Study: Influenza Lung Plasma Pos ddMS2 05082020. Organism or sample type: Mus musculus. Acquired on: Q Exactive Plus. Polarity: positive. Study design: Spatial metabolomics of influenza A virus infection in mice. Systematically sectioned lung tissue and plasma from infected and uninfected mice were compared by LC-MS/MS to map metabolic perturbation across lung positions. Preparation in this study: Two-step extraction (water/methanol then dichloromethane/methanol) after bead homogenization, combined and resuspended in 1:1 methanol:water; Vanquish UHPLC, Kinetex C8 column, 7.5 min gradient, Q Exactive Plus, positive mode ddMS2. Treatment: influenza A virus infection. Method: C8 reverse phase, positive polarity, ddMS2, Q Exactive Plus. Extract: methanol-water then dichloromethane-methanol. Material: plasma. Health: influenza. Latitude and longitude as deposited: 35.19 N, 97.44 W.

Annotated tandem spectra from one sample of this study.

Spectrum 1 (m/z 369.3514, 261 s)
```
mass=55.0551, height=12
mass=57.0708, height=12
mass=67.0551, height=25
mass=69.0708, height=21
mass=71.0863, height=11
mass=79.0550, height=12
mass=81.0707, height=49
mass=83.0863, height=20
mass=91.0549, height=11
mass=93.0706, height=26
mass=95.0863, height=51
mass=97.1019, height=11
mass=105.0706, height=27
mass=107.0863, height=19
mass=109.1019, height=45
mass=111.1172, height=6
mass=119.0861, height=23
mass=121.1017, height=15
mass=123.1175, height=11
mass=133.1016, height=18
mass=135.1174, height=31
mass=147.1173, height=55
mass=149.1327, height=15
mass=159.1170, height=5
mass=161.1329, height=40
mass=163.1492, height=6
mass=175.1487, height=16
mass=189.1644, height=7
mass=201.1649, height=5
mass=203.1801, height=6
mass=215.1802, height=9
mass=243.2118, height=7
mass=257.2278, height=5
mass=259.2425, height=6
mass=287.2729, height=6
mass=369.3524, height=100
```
The ion is C27H45+. Likely class: Steroids and steroid derivatives. (p = 1.00).
Fragment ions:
  55.0551 = C4H7+
  57.0708 = C4H9+
  67.0551 = C5H7+
  69.0708 = C5H9+
  71.0863 = C5H11+
  79.0550 = C6H7+
  81.0707 = C6H9+
  83.0863 = C6H11+
  91.0549 = C7H7+
  93.0706 = C7H9+
  95.0863 = C7H11+
  97.1019 = C7H13+
  105.0706 = C8H9+
  107.0863 = C8H11+
  109.1019 = C8H13+
  111.1172 = C8H15+
  119.0861 = C9H11+
  121.1017 = C9H13+
  123.1175 = C9H15+
  133.1016 = C10H13+
  135.1174 = C10H15+
  147.1173 = C11H15+
  149.1327 = C11H17+
  159.1170 = C12H15+
  161.1329 = C12H17+
  163.1492 = C12H19+
  175.1487 = C13H19+ (C14H26 lost)
  189.1644 = C14H21+ (C13H24 lost)
  201.1649 = C15H21+ (C12H24 lost)
  203.1801 = C15H23+ (C12H22 lost)
  215.1802 = C16H23+ (C11H22 lost)
  243.2118 = C18H27+ (C9H18 lost)
  257.2278 = C19H29+ (C8H16 lost)
  369.3524 = C27H45+ (precursor)

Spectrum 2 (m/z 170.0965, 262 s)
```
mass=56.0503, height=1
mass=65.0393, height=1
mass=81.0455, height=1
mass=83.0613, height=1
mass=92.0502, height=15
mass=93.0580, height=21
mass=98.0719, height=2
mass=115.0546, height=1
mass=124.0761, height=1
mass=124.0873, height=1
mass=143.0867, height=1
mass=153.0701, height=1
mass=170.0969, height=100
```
The ion is C12H12N+. Likely class: Benzene and substituted derivatives. (p = 1.00).
Fragment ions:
  92.0502 = C6H6N+ (C6H6 lost)
  93.0580 = C6H7N+•
  153.0701 = C12H9+ (NH3 lost)
  170.0969 = C12H12N+ (precursor)

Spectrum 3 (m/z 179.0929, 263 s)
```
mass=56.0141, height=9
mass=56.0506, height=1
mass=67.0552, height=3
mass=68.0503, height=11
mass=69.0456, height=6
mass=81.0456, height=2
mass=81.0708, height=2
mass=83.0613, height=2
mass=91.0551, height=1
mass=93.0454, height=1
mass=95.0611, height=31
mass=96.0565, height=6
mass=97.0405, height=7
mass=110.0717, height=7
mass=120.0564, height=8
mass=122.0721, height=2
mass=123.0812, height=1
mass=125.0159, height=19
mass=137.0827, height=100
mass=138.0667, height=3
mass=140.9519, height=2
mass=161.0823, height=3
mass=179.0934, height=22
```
The ion is C8H11N4O+. Likely class: Azoles. (p = 1.00).
Fragment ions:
  56.0141 = C2H2NO+ (C6H9N3 lost)
  68.0503 = C4H6N+ (C4H5N3O lost)
  69.0456 = C3H5N2+ (C5H6N2O lost)
  95.0611 = C5H7N2+ (C3H4N2O lost)
  96.0565 = C4H6N3+ (C4H5NO lost)
  97.0405 = C4H5N2O+ (C4H6N2 lost)
  110.0717 = C5H8N3+ (C3H3NO lost)
  120.0564 = C6H6N3+ (C2H5NO lost)
  137.0827 = C6H9N4+ (C2H2O lost)
  179.0934 = C8H11N4O+ (precursor)

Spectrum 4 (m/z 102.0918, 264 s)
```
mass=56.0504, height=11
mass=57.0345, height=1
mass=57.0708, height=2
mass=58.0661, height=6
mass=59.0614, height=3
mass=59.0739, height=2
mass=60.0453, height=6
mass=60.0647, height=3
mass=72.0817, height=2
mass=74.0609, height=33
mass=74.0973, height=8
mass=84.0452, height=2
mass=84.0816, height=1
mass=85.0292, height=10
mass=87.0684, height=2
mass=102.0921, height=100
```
The ion is C5H12NO+. Likely class: Carboxylic acids and derivatives. (p = 1.00).
Fragment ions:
  56.0504 = C3H6N+ (C2H6O lost)
  57.0708 = C4H9+ (CH3NO lost)
  58.0661 = C3H8N+ (C2H4O lost)
  60.0453 = C2H6NO+ (C3H6 lost)
  72.0817 = C4H10N+ (CH2O lost)
  74.0609 = C3H8NO+ (C2H4 lost)
  74.0973 = C4H12N+ (CO lost)
  102.0921 = C5H12NO+ (precursor)

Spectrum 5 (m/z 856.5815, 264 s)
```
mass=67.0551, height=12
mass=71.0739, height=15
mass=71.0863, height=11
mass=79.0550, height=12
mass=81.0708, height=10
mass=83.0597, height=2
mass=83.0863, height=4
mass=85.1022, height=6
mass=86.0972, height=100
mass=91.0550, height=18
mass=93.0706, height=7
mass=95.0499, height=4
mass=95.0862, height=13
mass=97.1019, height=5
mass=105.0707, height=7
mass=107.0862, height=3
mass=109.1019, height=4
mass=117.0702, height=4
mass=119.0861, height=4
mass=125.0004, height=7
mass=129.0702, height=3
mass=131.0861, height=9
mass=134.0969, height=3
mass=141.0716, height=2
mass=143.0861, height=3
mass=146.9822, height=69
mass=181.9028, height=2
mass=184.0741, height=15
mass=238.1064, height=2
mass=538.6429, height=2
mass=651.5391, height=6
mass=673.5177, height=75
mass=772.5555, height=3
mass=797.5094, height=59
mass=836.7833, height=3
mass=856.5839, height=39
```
C48H84NNaO8P+; most likely C48H84NO8P as [M+Na]+. No structure assigned. Likely class: Glycerophospholipids. (p = 0.92).
Fragment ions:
  67.0551 = C5H7+
  71.0863 = C5H11+
  79.0550 = C6H7+
  81.0708 = C6H9+
  85.1022 = C6H13+
  86.0972 = C5H12N+
  91.0550 = C7H7+
  93.0706 = C7H9+
  95.0862 = C7H11+
  97.1019 = C7H13+
  105.0707 = C8H9+
  119.0861 = C9H11+
  131.0861 = C10H11+
  146.9822 = C2H5NaO4P+
  856.5839 = C48H84NNaO8P+ (precursor)
